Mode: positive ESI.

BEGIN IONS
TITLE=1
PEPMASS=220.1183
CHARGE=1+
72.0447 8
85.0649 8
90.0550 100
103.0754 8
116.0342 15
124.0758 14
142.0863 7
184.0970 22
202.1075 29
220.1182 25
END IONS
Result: Neutral formula C9H17NO5 ([M+H]+); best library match pantothenic acid, SMILES CC(C)(CO)C(O)C(=O)NCCC(=O)O. Belongs to Organic oxygen compounds > Organooxygen compounds. Observed at 0.5 min.
Fragment ions: 220.1182 = precursor; 202.1075 = C9H16NO4+ loss of H2O; 184.0970 = C9H14NO3+ loss of 2 H2O; 142.0863 = C7H12NO2+ loss of C2H6O3; 124.0758 = C7H10NO+ loss of C2H8O4; 116.0342 = C4H6NO3+; 103.0754 = C5H11O2+; 90.0550 = C3H8NO2+; 85.0649 = C5H9O+; 72.0447 = C3H6NO+

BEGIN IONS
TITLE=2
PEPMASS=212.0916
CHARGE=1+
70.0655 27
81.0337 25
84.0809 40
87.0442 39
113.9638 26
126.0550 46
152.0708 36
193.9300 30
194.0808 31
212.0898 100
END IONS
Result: Unassigned. Observed at 0.4 min.

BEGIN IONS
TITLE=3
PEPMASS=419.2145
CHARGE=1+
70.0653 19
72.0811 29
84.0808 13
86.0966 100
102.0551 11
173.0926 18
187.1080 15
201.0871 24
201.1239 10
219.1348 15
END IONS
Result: Ion C17H31N4O8+, likely [M+H]+ of C17H30N4O8; structure open. Likely class: Polypeptides. Observed at 0.5 min.
Fragment ions: 219.1348 = C9H19N2O4+; 201.1239 = C9H17N2O3+; 201.0871 = C8H13N2O4+; 187.1080 = C8H15N2O3+; 173.0926 = C7H13N2O3+; 102.0551 = C4H8NO2+; 86.0966 = C5H12N+; 84.0808 = C5H10N+; 72.0811 = C4H10N+; 70.0653 = C4H8N+

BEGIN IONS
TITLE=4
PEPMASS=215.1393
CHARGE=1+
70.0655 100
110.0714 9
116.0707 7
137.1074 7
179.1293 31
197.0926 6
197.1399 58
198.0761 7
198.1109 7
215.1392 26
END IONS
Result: Ion C10H19N2O3+, likely [M+H]+ of C10H18N2O3; structure open. Likely class: Carboxylic acids and derivatives. Observed at 0.4 min.
Structure candidates for C10H18N2O3 [M+H]+, most likely first: H-Pro-Val-OH, CC(C)C(NC(=O)C1CCCN1)C(=O)O: 24%; not listed: 76%
Fragment ions: 215.1392 = precursor; 137.1074 = C8H13N2+ loss of C2H6O3; 116.0707 = C5H10NO2+ loss of C5H9NO; 70.0655 = C4H8N+

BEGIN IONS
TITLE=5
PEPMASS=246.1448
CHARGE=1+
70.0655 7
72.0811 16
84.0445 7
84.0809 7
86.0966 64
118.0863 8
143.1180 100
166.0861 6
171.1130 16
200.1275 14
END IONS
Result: Ion C10H20N3O4+, likely [M+H]+ of C10H19N3O4; structure open. Likely class: Carboxylic acids and derivatives. Observed at 0.5 min.
Fragment ions: 171.1130 = C8H15N2O2+ loss of C2H5NO2; 166.0861 = C9H12NO2+ loss of CH8N2O2; 143.1180 = C7H15N2O+; 118.0863 = C5H12NO2+; 86.0966 = C5H12N+; 84.0809 = C5H10N+; 84.0445 = C4H6NO+; 72.0811 = C4H10N+; 70.0655 = C4H8N+

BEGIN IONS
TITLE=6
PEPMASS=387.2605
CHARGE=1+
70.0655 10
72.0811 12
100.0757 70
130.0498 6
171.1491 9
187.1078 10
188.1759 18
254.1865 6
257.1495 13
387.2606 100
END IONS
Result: Ion C18H35N4O5+, likely [M+H]+ of C18H34N4O5; structure open. Likely class: Carboxylic acids and derivatives. Observed at 0.5 min.
Fragment ions: 387.2606 = precursor; 257.1495 = C12H21N2O4+; 254.1865 = C13H24N3O2+; 188.1759 = C9H22N3O+; 187.1078 = C8H15N2O3+; 171.1491 = C9H19N2O+; 130.0498 = C5H8NO3+; 100.0757 = C5H10NO+; 72.0811 = C4H10N+; 70.0655 = C4H8N+

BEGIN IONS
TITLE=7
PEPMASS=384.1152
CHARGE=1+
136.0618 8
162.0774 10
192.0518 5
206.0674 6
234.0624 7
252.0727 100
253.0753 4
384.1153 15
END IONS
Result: C14H17N5O8, seen as [M+H]+. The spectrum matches S-N6-succinyladenosine, O=C(O)CC(Nc1ncnc2c1ncn2C1OC(CO)C(O)C1O)C(=O)O (MSI level 2). Compound class: Nucleosides, nucleotides, and analogues > Purine nucleosides. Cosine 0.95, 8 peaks. Observed at 0.6 min.
Fragment ions: 384.1153 = precursor; 252.0727 = C9H10N5O4+; 234.0624 = C9H8N5O3+; 206.0674 = C8H8N5O2+; 192.0518 = C7H6N5O2+; 162.0774 = C7H8N5+; 136.0618 = C5H6N5+ protonated adenine

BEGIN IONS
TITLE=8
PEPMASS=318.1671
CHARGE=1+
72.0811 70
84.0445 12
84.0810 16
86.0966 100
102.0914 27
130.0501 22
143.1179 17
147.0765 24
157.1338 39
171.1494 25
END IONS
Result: Ion C13H24N3O6+, likely [M+H]+ of C13H23N3O6; structure open. Observed at 0.4 min.
Fragment ions: 171.1494 = C9H19N2O+; 157.1338 = C8H17N2O+; 147.0765 = C5H11N2O3+; 143.1179 = C7H15N2O+; 130.0501 = C5H8NO3+; 102.0914 = C5H12NO+; 86.0966 = C5H12N+; 84.0810 = C5H10N+; 84.0445 = C4H6NO+; 72.0811 = C4H10N+

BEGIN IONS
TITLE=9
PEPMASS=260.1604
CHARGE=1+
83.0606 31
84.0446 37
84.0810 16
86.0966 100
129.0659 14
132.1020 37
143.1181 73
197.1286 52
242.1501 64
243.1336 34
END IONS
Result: Ion C11H22N3O4+, likely [M+H]+ of C11H21N3O4; structure open. Likely class: Carboxylic acids and derivatives. Observed at 0.5 min.
Structure candidates for C11H21N3O4 [M+H]+, most likely first: Gln-Ile, CCC(C)C(NC(=O)C(N)CCC(N)=O)C(=O)O: 13%; Gln-Leu, CC(C)CC(NC(=O)C(N)CCC(N)=O)C(=O)O: 4%; not listed: 83%
Fragment ions: 243.1336 = C11H19N2O4+ loss of NH3; 242.1501 = C11H20N3O3+ loss of H2O; 197.1286 = C10H17N2O2+ loss of CH5NO2; 143.1181 = C7H15N2O+; 132.1020 = C6H14NO2+; 129.0659 = C5H9N2O2+; 86.0966 = C5H12N+; 84.0810 = C5H10N+; 84.0446 = C4H6NO+; 83.0606 = C4H7N2+

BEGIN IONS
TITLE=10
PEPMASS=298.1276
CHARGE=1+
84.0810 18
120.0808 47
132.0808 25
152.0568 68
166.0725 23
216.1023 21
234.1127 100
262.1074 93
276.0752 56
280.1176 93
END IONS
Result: Ion C14H20NO6+, likely [M+H]+ of C14H19NO6; structure open. Likely class: Carboxylic acids and derivatives. Observed at 0.5 min.
Structure candidates for C14H19NO6 [M+H]+, most likely first: O=C(O)C(Cc1ccccc1)NCC1(O)OCC(O)C1O: 24%; O=C(O)C(Cc1ccccc1)NCC(=O)C(O)C(O)CO: 19%; not listed: 57%
Fragment ions: 280.1176 = C14H18NO5+ loss of H2O; 262.1074 = C14H16NO4+ loss of 2 H2O; 234.1127 = C13H16NO3+ loss of CH2O2 + H2O; 216.1023 = C13H14NO2+ loss of CH6O4; 132.0808 = C9H10N+; 120.0808 = C8H10N+; 84.0810 = C5H10N+

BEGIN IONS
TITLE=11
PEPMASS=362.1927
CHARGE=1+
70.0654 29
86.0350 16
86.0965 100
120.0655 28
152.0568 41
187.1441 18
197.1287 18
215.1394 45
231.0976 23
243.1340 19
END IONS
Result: Ion C15H28N3O7+, likely [M+H]+ of C15H27N3O7; structure open. Likely class: Polypeptides. Observed at 0.5 min.
Structure candidates for C15H27N3O7 [M+H]+, most likely first: Leu-Thr-Glu, CC(C)CC(N)C(=O)NC(C(=O)NC(CCC(=O)O)C(=O)O)C(C)O: 12%; Ile-Thr-Glu, CCC(C)C(N)C(=O)NC(C(=O)NC(CCC(=O)O)C(=O)O)C(C)O: 9%; not listed: 79%
Fragment ions: 243.1340 = C11H19N2O4+; 231.0976 = C9H15N2O5+; 215.1394 = C10H19N2O3+; 197.1287 = C10H17N2O2+; 187.1441 = C9H19N2O2+; 120.0655 = C4H10NO3+; 86.0965 = C5H12N+; 70.0654 = C4H8N+

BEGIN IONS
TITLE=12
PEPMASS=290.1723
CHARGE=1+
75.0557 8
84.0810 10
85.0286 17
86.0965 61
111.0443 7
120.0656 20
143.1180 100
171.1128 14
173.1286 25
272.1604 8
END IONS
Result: Ion C12H24N3O5+, likely [M+H]+ of C12H23N3O5; structure open. Likely class: Carboxylic acids and derivatives. Observed at 0.5 min.
Structure candidates for C12H23N3O5 [M+H]+, most likely first: Leu-Ser-Ala, CC(C)CC(N)C(=O)NC(CO)C(=O)NC(C)C(=O)O: 8%; Ser-Leu-Ala, CC(C)CC(NC(=O)C(N)CO)C(=O)NC(C)C(=O)O: 7%; Gly-Leu-Thr, CC(C)CC(NC(=O)CN)C(=O)NC(C(=O)O)C(C)O: 6%; not listed: 79%
Fragment ions: 272.1604 = C12H22N3O4+ loss of H2O; 173.1286 = C8H17N2O2+; 171.1128 = C8H15N2O2+; 143.1180 = C7H15N2O+; 120.0656 = C4H10NO3+; 111.0443 = C6H7O2+; 86.0965 = C5H12N+; 85.0286 = C4H5O2+; 84.0810 = C5H10N+; 75.0557 = C2H7N2O+

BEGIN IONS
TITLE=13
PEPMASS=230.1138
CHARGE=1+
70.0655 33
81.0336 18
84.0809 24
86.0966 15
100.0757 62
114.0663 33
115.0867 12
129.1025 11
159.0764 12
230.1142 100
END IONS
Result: Ion C9H16N3O4+, likely [M+H]+ of C9H15N3O4; structure open. Observed at 0.4 min.
Fragment ions: 230.1142 = precursor; 159.0764 = C6H11N2O3+ loss of C3H5NO; 129.1025 = C6H13N2O+; 115.0867 = C5H11N2O+; 114.0663 = C4H8N3O+; 100.0757 = C5H10NO+; 86.0966 = C5H12N+; 84.0809 = C5H10N+; 81.0336 = C5H5O+; 70.0655 = C4H8N+

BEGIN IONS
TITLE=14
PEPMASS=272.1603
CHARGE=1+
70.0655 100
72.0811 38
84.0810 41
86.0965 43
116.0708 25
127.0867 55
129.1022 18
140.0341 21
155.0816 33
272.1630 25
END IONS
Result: Ion C12H22N3O4+, likely [M+H]+ of C12H21N3O4; structure open. Observed at 0.5 min.
Fragment ions: 272.1630 = precursor; 155.0816 = C7H11N2O2+; 140.0341 = C6H6NO3+; 129.1022 = C6H13N2O+; 127.0867 = C6H11N2O+; 116.0708 = C5H10NO2+; 86.0965 = C5H12N+; 84.0810 = C5H10N+; 72.0811 = C4H10N+; 70.0655 = C4H8N+

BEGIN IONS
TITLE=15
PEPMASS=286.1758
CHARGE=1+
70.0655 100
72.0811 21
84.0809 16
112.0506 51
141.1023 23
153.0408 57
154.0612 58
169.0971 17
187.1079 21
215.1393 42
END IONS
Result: Ion C13H24N3O4+, likely [M+H]+ of C13H23N3O4; structure open. Observed at 0.5 min.
Fragment ions: 215.1393 = C10H19N2O3+ loss of C3H5NO; 187.1079 = C8H15N2O3+ loss of C5H9NO; 169.0971 = C8H13N2O2+; 154.0612 = C6H8N3O2+; 141.1023 = C7H13N2O+; 112.0506 = C4H6N3O+; 84.0809 = C5H10N+; 72.0811 = C4H10N+; 70.0655 = C4H8N+

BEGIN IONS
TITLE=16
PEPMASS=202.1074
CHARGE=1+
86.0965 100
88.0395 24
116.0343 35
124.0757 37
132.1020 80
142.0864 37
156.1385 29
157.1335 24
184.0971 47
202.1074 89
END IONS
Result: Ion formula C9H16NO4+; adduct and structure open. Observed at 0.5 min.
Fragment ions: 202.1074 = precursor; 184.0971 = C9H14NO3+ loss of H2O; 142.0864 = C7H12NO2+ loss of C2H4O2; 132.1020 = C6H14NO2+ loss of C3H2O2; 124.0757 = C7H10NO+ loss of C2H6O3; 116.0343 = C4H6NO3+ loss of C5H10O; 88.0395 = C3H6NO2+; 86.0965 = C5H12N+

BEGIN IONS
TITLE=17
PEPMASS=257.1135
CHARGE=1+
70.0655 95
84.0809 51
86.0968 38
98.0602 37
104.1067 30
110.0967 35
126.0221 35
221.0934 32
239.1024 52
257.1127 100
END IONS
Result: Best ion formula, uncertain: C11H17N2O5+. Observed at 0.4 min.
Fragment ions: 257.1127 = precursor; 239.1024 = C11H15N2O4+ loss of H2O; 110.0967 = C7H12N+; 104.1067 = C5H14NO+; 98.0602 = C5H8NO+; 86.0968 = C5H12N+; 84.0809 = C5H10N+; 70.0655 = C4H8N+

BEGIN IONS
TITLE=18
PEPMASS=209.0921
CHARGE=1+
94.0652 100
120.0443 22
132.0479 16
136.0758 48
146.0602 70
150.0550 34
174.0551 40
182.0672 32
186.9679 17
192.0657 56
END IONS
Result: Formula C10H12N2O3, ion [M+H]+. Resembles Kynurenine (Nc1ccccc1C(=O)CC(N)C(=O)O) but not peak for peak; possibly an isomer. (Organic oxygen compounds / Organooxygen compounds). Observed at 0.5 min.
Fragment ions: 192.0657 = C10H10NO3+ loss of NH3; 174.0551 = C10H8NO2+ loss of H2O + NH3; 150.0550 = C8H8NO2+ loss of C2H5NO; 146.0602 = C9H8NO+ loss of CH5NO2; 136.0758 = C8H10NO+ loss of C2H3NO2; 120.0443 = C7H6NO+ loss of C3H7NO2; 94.0652 = C6H8N+

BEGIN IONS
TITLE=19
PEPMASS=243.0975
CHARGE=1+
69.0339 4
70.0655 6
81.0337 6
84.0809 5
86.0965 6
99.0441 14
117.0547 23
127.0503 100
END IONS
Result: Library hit: Thymidine; C10H14N2O5; [M+H]+; Cc1cn(C2CC(O)C(CO)O2)c(=O)[nH]c1=O. Class: Pyrimidine nucleosides. Observed at 0.5 min.
Fragment ions: 127.0503 = C5H7N2O2+; 117.0547 = C5H9O3+; 99.0441 = C5H7O2+; 81.0337 = C5H5O+; 69.0339 = C4H5O+

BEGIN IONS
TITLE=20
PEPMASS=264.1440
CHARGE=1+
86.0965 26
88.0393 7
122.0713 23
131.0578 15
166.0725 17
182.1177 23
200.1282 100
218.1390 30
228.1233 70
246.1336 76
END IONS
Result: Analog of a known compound (CC(C)CC(NC(C=O)C(O)C(O)C(O)CO)C(=O)O); mass difference -30.0106, -CH2O. Ion C11H22NO6+, neutral C11H21NO6. The link is tentative. Observed at 0.4 min.
Fragment ions: 246.1336 = C11H20NO5+ loss of H2O; 228.1233 = C11H18NO4+ loss of 2 H2O; 218.1390 = C10H20NO4+ loss of CH2O2; 200.1282 = C10H18NO3+ loss of CH2O2 + H2O; 182.1177 = C10H16NO2+ loss of CH6O4; 88.0393 = C3H6NO2+; 86.0965 = C5H12N+
